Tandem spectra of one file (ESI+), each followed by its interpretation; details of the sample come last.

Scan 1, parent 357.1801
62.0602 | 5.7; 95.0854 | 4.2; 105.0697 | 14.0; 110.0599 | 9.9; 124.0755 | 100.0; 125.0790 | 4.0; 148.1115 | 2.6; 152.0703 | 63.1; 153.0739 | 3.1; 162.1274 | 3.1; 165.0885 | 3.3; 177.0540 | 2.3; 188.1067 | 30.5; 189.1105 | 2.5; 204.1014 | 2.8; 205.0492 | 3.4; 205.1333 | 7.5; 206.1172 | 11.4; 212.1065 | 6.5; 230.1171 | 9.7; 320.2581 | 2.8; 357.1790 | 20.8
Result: Ion C20H25N2O4+, likely [M+H]+ of C20H24N2O4; structure open. Confidence 0.84. tR 4.1 min.
Peak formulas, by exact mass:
357.1790 precursor
230.1171 C14H16NO2+
212.1065 C14H14NO+
206.1172 C12H16NO2+
205.1333 C12H17N2O+
188.1067 C12H14NO+
152.0703 C8H10NO2+
124.0755 C7H10NO+
110.0599 C6H8NO+
105.0697 C8H9+
95.0854 C7H11+
62.0602 C2H8NO+

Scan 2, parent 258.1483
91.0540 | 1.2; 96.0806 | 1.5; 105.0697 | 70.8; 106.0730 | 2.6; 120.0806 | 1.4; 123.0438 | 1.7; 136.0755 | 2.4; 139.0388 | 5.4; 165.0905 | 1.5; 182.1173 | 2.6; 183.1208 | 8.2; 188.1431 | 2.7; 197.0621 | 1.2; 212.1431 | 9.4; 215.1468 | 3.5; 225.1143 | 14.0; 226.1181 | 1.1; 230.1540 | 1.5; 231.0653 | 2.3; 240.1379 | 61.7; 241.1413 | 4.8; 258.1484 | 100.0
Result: Composition C16H20NO2+; not identified further. Confidence 0.99. tR 4.2 min.
Peak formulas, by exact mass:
258.1484 precursor
240.1379 C16H18NO+ (H2O lost)
225.1143 C15H15NO+•
212.1431 C15H18N+ (CH2O2 lost)
105.0697 C8H9+

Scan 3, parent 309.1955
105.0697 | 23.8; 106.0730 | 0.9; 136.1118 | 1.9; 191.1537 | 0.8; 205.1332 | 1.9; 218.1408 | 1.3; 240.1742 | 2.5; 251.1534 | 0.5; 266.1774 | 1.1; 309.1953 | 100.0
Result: Composition C20H25N2O+; not identified further. Confidence 0.99. tR 4.2 min.
Peak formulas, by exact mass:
309.1953 precursor
240.1742 C17H22N+ (C3H3NO lost)
205.1332 C12H17N2O+
136.1118 C9H14N+
105.0697 C8H9+

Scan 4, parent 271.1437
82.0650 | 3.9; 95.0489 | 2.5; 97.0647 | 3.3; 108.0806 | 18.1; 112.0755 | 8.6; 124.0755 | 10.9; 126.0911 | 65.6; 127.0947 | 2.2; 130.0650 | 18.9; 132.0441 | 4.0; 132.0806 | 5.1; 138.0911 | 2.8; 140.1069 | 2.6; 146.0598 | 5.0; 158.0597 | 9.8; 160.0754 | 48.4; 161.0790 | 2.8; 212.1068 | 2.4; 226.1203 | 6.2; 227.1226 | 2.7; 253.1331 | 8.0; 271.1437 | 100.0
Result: Composition C16H19N2O2+; not identified further. Confidence 0.93. tR 4.3 min.
Peak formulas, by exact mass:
271.1437 precursor
253.1331 C16H17N2O+ (H2O lost)
160.0754 C10H10NO+
158.0597 C10H8NO+
146.0598 C9H8NO+
138.0911 C8H12NO+
132.0806 C9H10N+
132.0441 C8H6NO+
130.0650 C9H8N+
126.0911 C7H12NO+
124.0755 C7H10NO+
112.0755 C6H10NO+
108.0806 C7H10N+
97.0647 C6H9O+
82.0650 C5H8N+

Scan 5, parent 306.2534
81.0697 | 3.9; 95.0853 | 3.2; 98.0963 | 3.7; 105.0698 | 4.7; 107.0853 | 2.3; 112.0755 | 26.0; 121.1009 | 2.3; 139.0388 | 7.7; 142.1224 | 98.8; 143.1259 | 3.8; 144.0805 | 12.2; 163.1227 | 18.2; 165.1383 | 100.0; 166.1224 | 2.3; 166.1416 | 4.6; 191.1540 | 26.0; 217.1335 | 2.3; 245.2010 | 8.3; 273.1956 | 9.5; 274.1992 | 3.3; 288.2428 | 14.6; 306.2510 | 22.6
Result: Tentative composition C18H32N3O+. Confidence 0.64. tR 4.3 min.
Peak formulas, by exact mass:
306.2510 precursor
288.2428 C18H30N3+ (H2O lost)
245.2010 C16H25N2+ (C2H7NO lost)
191.1540 C12H19N2+
165.1383 C10H17N2+
163.1227 C10H15N2+
144.0805 C10H10N+
142.1224 C8H16NO+
112.0755 C6H10NO+
105.0698 C8H9+

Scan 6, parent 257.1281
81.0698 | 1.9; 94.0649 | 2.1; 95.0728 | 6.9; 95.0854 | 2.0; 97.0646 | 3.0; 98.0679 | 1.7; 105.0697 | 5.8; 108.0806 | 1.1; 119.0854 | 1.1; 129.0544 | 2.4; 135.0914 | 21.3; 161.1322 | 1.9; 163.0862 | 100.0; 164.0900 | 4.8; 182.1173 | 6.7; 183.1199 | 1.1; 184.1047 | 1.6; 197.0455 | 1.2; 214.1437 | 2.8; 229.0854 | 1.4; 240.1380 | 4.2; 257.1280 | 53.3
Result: Composition C15H17N2O2+; not identified further. Confidence 1.00. tR 4.3 min.
Peak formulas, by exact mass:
257.1280 precursor
163.0862 C9H11N2O+ (C6H6O lost)
135.0914 C8H11N2+
105.0697 C8H9+

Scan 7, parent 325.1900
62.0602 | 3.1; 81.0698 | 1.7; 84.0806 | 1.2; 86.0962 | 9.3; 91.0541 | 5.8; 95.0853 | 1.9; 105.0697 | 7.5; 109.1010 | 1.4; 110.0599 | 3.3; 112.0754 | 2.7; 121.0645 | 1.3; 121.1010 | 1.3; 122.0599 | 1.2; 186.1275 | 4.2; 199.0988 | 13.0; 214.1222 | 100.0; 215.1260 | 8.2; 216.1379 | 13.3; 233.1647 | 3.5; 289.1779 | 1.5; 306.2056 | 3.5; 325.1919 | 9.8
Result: Composition C20H25N2O2+; not identified further. Confidence 0.99. tR 4.3 min.
Peak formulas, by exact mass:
325.1919 precursor
216.1379 C14H18NO+
214.1222 C14H16NO+
199.0988 C13H13NO+•
186.1275 C13H16N+
105.0697 C8H9+
91.0541 C7H7+
86.0962 C5H12N+

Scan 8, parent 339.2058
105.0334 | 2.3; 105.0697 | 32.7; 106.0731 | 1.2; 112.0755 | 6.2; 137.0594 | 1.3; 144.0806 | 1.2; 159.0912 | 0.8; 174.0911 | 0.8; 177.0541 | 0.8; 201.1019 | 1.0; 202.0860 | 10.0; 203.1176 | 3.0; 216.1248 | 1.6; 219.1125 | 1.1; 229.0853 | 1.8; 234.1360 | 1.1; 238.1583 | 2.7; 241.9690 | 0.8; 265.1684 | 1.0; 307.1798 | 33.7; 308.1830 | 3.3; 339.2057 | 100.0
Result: Ion C21H27N2O2+, likely [M+H]+ of C21H26N2O2; structure open. Confidence 0.95. tR 4.3 min.
Peak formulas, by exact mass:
339.2057 precursor
307.1798 C20H23N2O+ (CH4O lost)
238.1583 C17H20N+
203.1176 C12H15N2O+
202.0860 C12H12NO2+
112.0755 C6H10NO+
105.0697 C8H9+
105.0334 C7H5O+

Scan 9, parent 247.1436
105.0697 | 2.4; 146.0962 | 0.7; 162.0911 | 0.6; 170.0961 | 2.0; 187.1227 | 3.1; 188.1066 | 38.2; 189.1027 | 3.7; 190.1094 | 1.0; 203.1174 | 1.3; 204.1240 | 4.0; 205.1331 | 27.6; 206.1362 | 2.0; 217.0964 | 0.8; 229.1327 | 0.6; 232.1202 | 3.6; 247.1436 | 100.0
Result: Composition C14H19N2O2+; not identified further. Confidence 0.99. tR 4.3 min.
Peak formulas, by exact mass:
247.1436 precursor
205.1331 C12H17N2O+ (C2H2O lost)
189.1027 C11H13N2O+ (C3H6O lost)
188.1066 C12H14NO+ (C2H5NO lost)
187.1227 C12H15N2+ (C2H4O2 lost)
170.0961 C12H12N+ (C2H7NO2 lost)
105.0697 C8H9+

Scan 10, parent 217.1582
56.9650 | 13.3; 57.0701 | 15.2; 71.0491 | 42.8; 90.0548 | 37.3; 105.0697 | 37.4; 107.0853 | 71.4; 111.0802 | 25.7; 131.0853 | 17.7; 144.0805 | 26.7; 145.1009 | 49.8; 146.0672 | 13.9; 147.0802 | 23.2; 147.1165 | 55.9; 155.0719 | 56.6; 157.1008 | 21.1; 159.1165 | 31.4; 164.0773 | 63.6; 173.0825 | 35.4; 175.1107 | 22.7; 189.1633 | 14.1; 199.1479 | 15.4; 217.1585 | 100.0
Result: Composition C15H21O+; not identified further. Confidence 1.00. tR 4.3 min.
Peak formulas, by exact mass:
217.1585 precursor
199.1479 C15H19+ (H2O lost)
189.1633 C14H21+ (CO lost)
175.1107 C12H15O+ (C3H6 lost)
159.1165 C12H15+ (C3H6O lost)
157.1008 C12H13+ (C3H8O lost)
147.1165 C11H15+ (C4H6O lost)
147.0802 C10H11O+ (C5H10 lost)
145.1009 C11H13+ (C4H8O lost)
131.0853 C10H11+ (C5H10O lost)
111.0802 C7H11O+
107.0853 C8H11+
105.0697 C8H9+
71.0491 C4H7O+
57.0701 C4H9+

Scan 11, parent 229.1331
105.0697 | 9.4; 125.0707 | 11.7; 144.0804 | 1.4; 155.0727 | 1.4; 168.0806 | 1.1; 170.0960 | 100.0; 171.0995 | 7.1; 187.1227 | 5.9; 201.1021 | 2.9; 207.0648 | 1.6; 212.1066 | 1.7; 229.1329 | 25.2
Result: Ion C14H17N2O+, likely [M+H]+ of C14H16N2O; structure open. Confidence 0.99. tR 4.3 min.
Chance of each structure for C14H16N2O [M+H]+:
1-(2,4,5,6-tetrahydro-1H-azepino[4,5-b]indol-3-yl)ethanone, CC(=O)N1CCc2[nH]c3ccccc3c2CC1: 0.32
CC(=O)N1CCc2c([nH]c3ccccc23)C1C: 0.09
not listed: 0.59
Peak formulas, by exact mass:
229.1329 precursor
187.1227 C12H15N2+ (C2H2O lost)
170.0960 C12H12N+ (C2H5NO lost)
125.0707 C6H9N2O+
105.0697 C8H9+

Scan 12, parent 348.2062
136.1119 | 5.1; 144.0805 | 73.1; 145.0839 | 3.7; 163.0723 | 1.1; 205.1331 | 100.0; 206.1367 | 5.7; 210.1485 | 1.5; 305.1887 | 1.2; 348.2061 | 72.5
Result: Ion C22H26N3O+, likely [M+H]+ of C22H25N3O; structure open. Confidence 0.80. tR 4.4 min.
Peak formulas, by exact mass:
348.2061 precursor
205.1331 C12H17N2O+
144.0805 C10H10N+
136.1119 C9H14N+

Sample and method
Source: Alternaria
MS platform: Q Exactive
Method: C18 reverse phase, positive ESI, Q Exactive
Time: 3 weeks
Extract: ethyl acetate
Material: fungal culture extract
Data set: Chemical and Genetic Fungal Diversity
Tags: LCMS, ALTERNARIA
